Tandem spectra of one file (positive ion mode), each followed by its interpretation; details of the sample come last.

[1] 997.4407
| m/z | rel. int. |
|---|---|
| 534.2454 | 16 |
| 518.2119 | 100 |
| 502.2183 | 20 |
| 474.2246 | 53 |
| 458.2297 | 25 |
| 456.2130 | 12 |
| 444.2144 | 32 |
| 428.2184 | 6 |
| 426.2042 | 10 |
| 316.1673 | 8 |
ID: Unknown. It comes off at 238 s.

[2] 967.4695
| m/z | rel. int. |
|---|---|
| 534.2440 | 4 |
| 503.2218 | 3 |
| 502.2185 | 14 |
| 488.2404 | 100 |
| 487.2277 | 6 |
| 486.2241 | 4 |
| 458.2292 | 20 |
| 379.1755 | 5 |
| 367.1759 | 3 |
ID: No confident match or formula. It comes off at 238 s.

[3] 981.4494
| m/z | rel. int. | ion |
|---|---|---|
| 502.2192 | 100 |  |
| 458.2296 | 94 | C27H33NNaO4+ |
| 440.2191 | 4 | C27H31NNaO3+ |
| 428.2193 | 8 | C26H31NNaO3+ |
| 367.1749 | 15 |  |
| 349.1647 | 4 |  |
ID: Composition C56H66N2NaO12+; not identified further. It comes off at 239 s.

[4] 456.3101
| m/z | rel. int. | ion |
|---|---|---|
| 438.3011 | 49 | C28H40NO3+ (loss of H2O) |
| 420.2891 | 20 | C28H38NO2+ (loss of 2 H2O) |
| 227.1796 | 27 | C17H23+ |
| 212.0682 | 61 |  |
| 152.1069 | 88 | C9H14NO+ |
| 134.0962 | 22 | C9H12N+ |
| 117.0701 | 100 | C9H9+ |
| 107.0859 | 42 | C8H11+ |
| 95.0860 | 35 | C7H11+ |
| 91.0547 | 82 | C7H7+ |
ID: Composition C28H42NO4+; not identified further. It comes off at 240 s.

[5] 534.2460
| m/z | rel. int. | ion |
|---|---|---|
| 534.2457 | 100 | precursor |
| 458.2297 | 100 | C27H33NNaO4+ (loss of C2H4O3) |
| 414.2033 | 69 | C25H29NNaO3+ (loss of C4H8O4) |
| 372.1943 | 4 |  |
| 330.1472 | 4 | C20H21NNaO2+ |
| 323.1480 | 7 | C15H24NaO6+ |
| 316.1672 | 8 | C20H23NNaO+ |
| 315.1584 | 3 |  |
| 224.1037 | 4 |  |
ID: Ion C29H37NNaO7+, likely [M+Na]+ of C29H37NO7; structure open. It comes off at 243 s.

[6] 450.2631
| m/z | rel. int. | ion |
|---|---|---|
| 450.2651 | 100 | precursor |
| 432.2536 | 73 | C28H34NO3+ (loss of H2O) |
| 414.2430 | 32 | C28H32NO2+ (loss of 2 H2O) |
| 386.2466 | 25 | C24H34O4+• |
| 292.1702 | 40 | C20H22NO+ (loss of C8H14O3) |
| 145.1017 | 37 | C11H13+ |
| 133.1006 | 28 | C10H13+ |
| 120.0808 | 42 | C8H10N+ |
| 119.0860 | 39 | C9H11+ |
| 91.0547 | 37 | C7H7+ |
ID: Composition C28H36NO4+; not identified further. It comes off at 246 s.

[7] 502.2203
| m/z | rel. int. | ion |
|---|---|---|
| 502.2176 | 70 | precursor |
| 458.2296 | 100 | C27H33NNaO4+ (loss of CO2) |
| 440.2168 | 4 |  |
| 367.1752 | 15 | C20H26NNaO4+• |
| 349.1650 | 4 | C19H25O6+ (loss of C9H8NNa) |
| 240.0989 | 4 |  |
ID: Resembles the [M+Na]+ spectrum of Cytochalasine (CC1CC=CC2C3OC3(C)C(C)C3C(Cc4ccccc4)N=C(O)C23OC(=O)OC=CC(C)(O)C1=O, m/z 518.2149); the precursor differs by -O. Ion C28H33NNaO6+, neutral C28H33NO6. Probably one oxygen fewer (a deoxy form); the site is not known. It comes off at 247 s.

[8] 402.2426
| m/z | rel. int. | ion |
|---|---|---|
| 402.2423 | 73 | precursor |
| 384.2318 | 15 | C27H30NO+ (loss of H2O) |
| 358.2158 | 22 |  |
| 292.1693 | 34 | C20H22NO+ (loss of C7H10O) |
| 211.1476 | 16 |  |
| 173.0961 | 20 | C12H13O+ |
| 145.1011 | 39 | C11H13+ |
| 120.0809 | 24 | C8H10N+ |
| 109.0651 | 100 | C7H9O+ |
| 91.0548 | 18 | C7H7+ |
ID: Composition C27H32NO2+; not identified further. It comes off at 247 s.

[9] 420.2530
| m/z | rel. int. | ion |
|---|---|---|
| 420.2526 | 43 | precursor |
| 402.2429 | 41 | C27H32NO2+ (loss of H2O) |
| 292.1690 | 24 |  |
| 266.1532 | 18 |  |
| 174.0912 | 17 | C11H12NO+ |
| 145.1012 | 33 | C11H13+ |
| 120.0810 | 52 | C8H10N+ |
| 119.0857 | 41 | C9H11+ |
| 109.0652 | 100 | C7H9O+ |
| 91.0548 | 26 | C7H7+ |
ID: Composition C27H34NO3+; not identified further. It comes off at 248 s.

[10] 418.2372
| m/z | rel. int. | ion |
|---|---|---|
| 418.2372 | 100 | precursor |
| 400.2266 | 19 | C27H30NO2+ (loss of H2O) |
| 292.1692 | 64 | C20H22NO+ (loss of C7H10O2) |
| 266.1538 | 14 | C18H20NO+ (loss of C9H12O2) |
| 173.0961 | 36 | C12H13O+ |
| 145.1011 | 64 | C11H13+ |
| 121.0650 | 14 | C8H9O+ |
| 120.0809 | 54 | C8H10N+ |
| 119.0857 | 24 | C9H11+ |
| 91.0547 | 27 | C7H7+ |
ID: Composition C27H32NO3+; not identified further. It comes off at 250 s.

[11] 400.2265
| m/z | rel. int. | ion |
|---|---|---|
| 400.2267 | 100 | precursor |
| 382.2155 | 35 |  |
| 372.2322 | 15 | C26H30NO+ (loss of CO) |
| 263.1429 | 24 | C19H19O+ (loss of C8H11NO) |
| 253.1585 | 15 | C18H21O+ (loss of C9H9NO) |
| 235.1479 | 89 | C18H19+ (loss of C9H11NO2) |
| 220.1245 | 28 | C17H16+• |
| 120.0811 | 25 | C8H10N+ |
| 119.0855 | 16 | C9H11+ |
| 91.0548 | 14 | C7H7+ |
ID: Composition C27H30NO2+; not identified further. It comes off at 251 s.

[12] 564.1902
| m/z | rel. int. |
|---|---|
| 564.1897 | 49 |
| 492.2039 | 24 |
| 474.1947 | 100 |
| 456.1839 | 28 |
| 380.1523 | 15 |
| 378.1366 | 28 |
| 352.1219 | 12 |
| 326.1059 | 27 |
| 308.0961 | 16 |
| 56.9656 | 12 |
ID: No confident match or formula. It comes off at 251 s.

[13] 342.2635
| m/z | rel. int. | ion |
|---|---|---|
| 342.2632 | 35 | precursor |
| 221.1898 | 7 | C15H25O+ (loss of C4H11NO3) |
| 193.1949 | 9 | C14H25+ (loss of C5H11NO4) |
| 109.1015 | 12 | C8H13+ |
| 104.0710 | 22 | C4H10NO2+ |
| 95.0860 | 46 | C7H11+ |
| 83.0862 | 8 | C6H11+ |
| 81.0705 | 100 | C6H9+ |
| 81.0341 | 7 | C5H5O+ |
| 67.0550 | 10 | C5H7+ |
ID: Composition C19H36NO4+; not identified further. It comes off at 253 s.

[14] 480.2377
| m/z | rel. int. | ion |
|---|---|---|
| 418.2370 | 100 | C27H32NO3+ (loss of CH2O3) |
| 400.2273 | 29 | C27H30NO2+ (loss of CH4O4) |
| 292.1693 | 87 | C20H22NO+ (loss of C8H12O5) |
| 235.1481 | 20 | C18H19+ |
| 173.0961 | 55 | C12H13O+ |
| 145.1011 | 97 | C11H13+ |
| 120.0809 | 68 | C8H10N+ |
| 119.0857 | 35 | C9H11+ |
| 105.0703 | 19 | C8H9+ |
| 91.0548 | 44 | C7H7+ |
ID: Ion C28H34NO6+, likely [M+H]+ of C28H33NO6; structure open. It comes off at 255 s.
Structure candidates for C28H33NO6 [M+H]+, most likely first: 0.06 CC1=CC2C=CCC(C)C(=O)C(C)(O)C=COC(=O)OC23C(=O)NC(Cc2ccccc2)C3C1C (in silico); 0.04 C=C1C(C)C2C(Cc3ccccc3)NC(=O)C23OC(=O)OCC=C(C)C(=O)C(C)CC=CC3C1O (in silico); 0.90 not listed

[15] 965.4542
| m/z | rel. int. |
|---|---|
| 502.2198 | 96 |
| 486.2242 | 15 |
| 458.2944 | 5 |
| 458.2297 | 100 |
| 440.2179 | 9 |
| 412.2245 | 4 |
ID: Unknown. It comes off at 256 s.

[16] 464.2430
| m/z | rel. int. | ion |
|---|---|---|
| 464.2427 | 100 | precursor |
| 446.2319 | 33 | C28H32NO4+ (loss of H2O) |
| 428.2209 | 22 |  |
| 348.1953 | 29 | C23H26NO2+ (loss of C5H8O3) |
| 292.1694 | 71 | C20H22NO+ (loss of C8H12O4) |
| 173.0961 | 41 | C12H13O+ |
| 145.1012 | 70 | C11H13+ |
| 120.0810 | 44 | C8H10N+ |
| 119.0857 | 33 | C9H11+ |
| 91.0548 | 31 | C7H7+ |
ID: Composition C28H34NO5+; not identified further. It comes off at 258 s.

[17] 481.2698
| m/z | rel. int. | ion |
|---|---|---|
| 464.2429 | 100 | C28H34NO5+ (loss of NH3) |
| 446.2322 | 24 | C28H32NO4+ (loss of H2O + NH3) |
| 428.2214 | 18 | C28H30NO3+ (loss of 2 H2O + NH3) |
| 348.1955 | 19 | C23H26NO2+ (loss of C5H11NO3) |
| 292.1691 | 51 | C20H22NO+ (loss of C8H15NO4) |
| 173.0961 | 25 | C12H13O+ |
| 145.1012 | 39 | C11H13+ |
| 120.0810 | 30 | C8H10N+ |
| 119.0857 | 23 | C9H11+ |
| 91.0549 | 24 | C7H7+ |
ID: Ion C28H37N2O5+, likely [M+NH4]+ of C28H33NO5; structure open. It comes off at 258 s.
Structure candidates for C28H33NO5 [M+NH4]+, most likely first: 0.06 Arthriniumnin B, CC1=CC2C=CCC(C)C(=O)C3(C)OC3CC(=O)OC23C(=O)NC(Cc2ccccc2)C3C1C; 0.06 Arundisin F, CC1=CCOC(=O)OC23C(=O)NC(Cc4ccccc4)C2C(C)C(C)=CC3C=CCC(C)C1=O; 0.03 CC1=CC2C=CCC(C)C(=O)C(C)(O)C=CC(=O)OC23C(=O)NC(Cc2ccccc2)C3C1C (in silico); 0.85 not listed

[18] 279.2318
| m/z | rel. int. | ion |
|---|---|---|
| 279.2316 | 24 | precursor |
| 135.1166 | 14 | C10H15+ (loss of C8H16O2) |
| 123.1168 | 14 | C9H15+ (loss of C9H16O2) |
| 121.1013 | 13 | C9H13+ (loss of C9H18O2) |
| 109.1014 | 34 | C8H13+ (loss of C10H18O2) |
| 107.0858 | 13 | C8H11+ (loss of C10H20O2) |
| 95.0860 | 90 | C7H11+ (loss of C11H20O2) |
| 86.0970 | 13 |  |
| 81.0705 | 100 | C6H9+ (loss of C12H22O2) |
| 67.0550 | 96 | C5H7+ |
ID: Lipid FA 18:3 (C18H30O2, [M+H]+), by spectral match. The chain is known only by its carbons and double bonds. It comes off at 262 s.

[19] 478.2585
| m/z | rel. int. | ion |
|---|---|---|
| 402.2418 | 14 |  |
| 337.2731 | 29 |  |
| 294.1850 | 33 | C20H24NO+ (loss of C9H12O4) |
| 209.1168 | 21 | C12H17O3+ |
| 147.1168 | 8 | C11H15+ |
| 135.0806 | 22 | C9H11O+ |
| 120.0811 | 14 | C8H10N+ |
| 119.0858 | 12 | C9H11+ |
| 109.0651 | 100 | C7H9O+ |
| 95.0859 | 9 | C7H11+ |
ID: Composition C29H36NO5+; not identified further. It comes off at 265 s.
Structure candidates for C29H35NO5 [M+H]+, most likely first: 0.08 Cytochalasin A, C=C1C(C)C2C(Cc3ccccc3)NC(=O)C23OC(=O)C=CC(=O)CCCC(C)CC=CC3C1O; 0.03 COC(=O)OC12C(=O)NC(Cc3ccccc3)C1C(C)C(C)=CC2C=CCC(C)c1ccc(C)o1 (in silico); 0.89 not listed

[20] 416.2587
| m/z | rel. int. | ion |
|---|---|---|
| 416.2588 | 54 | precursor |
| 398.2480 | 27 | C28H32NO+ (loss of H2O) |
| 225.1628 | 21 |  |
| 172.0756 | 100 | C11H10NO+ |
| 160.0969 | 17 |  |
| 145.1011 | 26 | C11H13+ |
| 144.0805 | 27 | C10H10N+ |
| 119.0856 | 16 | C9H11+ |
| 95.0860 | 15 | C7H11+ |
| 91.0547 | 31 | C7H7+ |
ID: Best ion formula, uncertain: C28H34NO2+. It comes off at 266 s.

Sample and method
Sample origin: Solanum tuberosum
Instrument: Orbitrap
Study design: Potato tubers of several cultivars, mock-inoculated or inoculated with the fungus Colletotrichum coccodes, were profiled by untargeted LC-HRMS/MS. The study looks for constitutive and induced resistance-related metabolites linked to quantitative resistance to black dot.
Extract: methanol with 1% acetic acid
Material: tuber skin (periderm)
Keywords: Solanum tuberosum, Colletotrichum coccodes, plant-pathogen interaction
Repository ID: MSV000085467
